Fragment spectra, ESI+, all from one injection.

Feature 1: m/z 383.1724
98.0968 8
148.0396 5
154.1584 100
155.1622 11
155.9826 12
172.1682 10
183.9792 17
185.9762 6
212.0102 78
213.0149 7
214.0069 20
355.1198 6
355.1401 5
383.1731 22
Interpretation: C19H27ClN2O4, seen as [M+H]+; assigned to CCCCN1CCC(COC(=O)c2cc(Cl)c(N)c3c2OCCO3)CC1. Class: Benzene and substituted derivatives. It comes off at 3.8 min.
Chance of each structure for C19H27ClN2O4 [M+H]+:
- CCCCN1CCC(COC(=O)c2cc(Cl)c(N)c3c2OCCO3)CC1: 0.93
- something else: 0.07
Fragment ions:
- 98.0968 = C6H12N+
- 148.0396 = C8H6NO2+
- 154.1584 = C10H20N+
- 155.9826 = C6H3ClNO2+
- 172.1682 = C10H22NO+
- 183.9792 = C7H3ClNO3+
- 212.0102 = C9H7ClNO3+
- 355.1401 = C17H24ClN2O4+ (loss of C2H4)
- 383.1731 = C19H28ClN2O4+ (precursor)

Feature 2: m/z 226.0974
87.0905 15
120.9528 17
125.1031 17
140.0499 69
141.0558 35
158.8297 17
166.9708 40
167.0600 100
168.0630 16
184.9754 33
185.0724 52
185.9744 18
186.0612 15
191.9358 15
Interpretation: The ion is C13H12N3O+. It comes off at 3.8 min.
Fragment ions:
- 140.0499 = C10H6N+ (loss of C3H6N2O)
- 167.0600 = C11H7N2+ (loss of C2H5NO)
- 185.0724 = C11H9N2O+ (loss of C2H3N)

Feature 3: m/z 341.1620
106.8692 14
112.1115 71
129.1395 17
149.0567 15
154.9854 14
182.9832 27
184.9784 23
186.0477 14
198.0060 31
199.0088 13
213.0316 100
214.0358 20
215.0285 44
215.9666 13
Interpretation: C17H25ClN2O3, seen as [M+H]+; assigned to Eticlopride, CCc1cc(Cl)c(OC)c(C(=O)NCC2CCCN2CC)c1O. Class: Phenols. It comes off at 4.0 min.
Chance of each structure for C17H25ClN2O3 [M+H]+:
- Eticlopride, CCc1cc(Cl)c(OC)c(C(=O)NCC2CCCN2CC)c1O: 0.95
- something else: 0.05
Fragment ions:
- 112.1115 = C7H14N+
- 129.1395 = C7H17N2+
- 182.9832 = C8H4ClO3+
- 213.0316 = C10H10ClO3+

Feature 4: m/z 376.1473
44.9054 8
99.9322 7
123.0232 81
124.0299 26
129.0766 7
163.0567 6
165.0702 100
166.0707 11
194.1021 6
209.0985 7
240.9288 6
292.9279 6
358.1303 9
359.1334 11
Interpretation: The ion is C21H24ClFNO2+. Class: Organooxygen compounds. It comes off at 4.1 min.
Fragment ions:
- 163.0567 = C10H8FO+
- 209.0985 = C12H14FO2+

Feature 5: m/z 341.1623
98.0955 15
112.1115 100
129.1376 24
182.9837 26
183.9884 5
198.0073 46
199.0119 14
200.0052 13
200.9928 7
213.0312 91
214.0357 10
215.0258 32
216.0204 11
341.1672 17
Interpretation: C17H25ClN2O3, seen as [M+H]+; assigned to Eticlopride, CCc1cc(Cl)c(OC)c(C(=O)NCC2CCCN2CC)c1O. Class: Phenols. It comes off at 4.1 min.
Chance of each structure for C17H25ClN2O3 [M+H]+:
- Eticlopride, CCc1cc(Cl)c(OC)c(C(=O)NCC2CCCN2CC)c1O: 0.98
- something else: 0.02
Fragment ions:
- 98.0955 = C6H12N+
- 112.1115 = C7H14N+
- 129.1376 = C7H17N2+
- 182.9837 = C8H4ClO3+
- 213.0312 = C10H10ClO3+

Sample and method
Mass spectrometer: maXis
Sample: run type: standard; dose: 10 µM; extract: methanol
Dataset: NIH Pharmacologically Active Library
Accession: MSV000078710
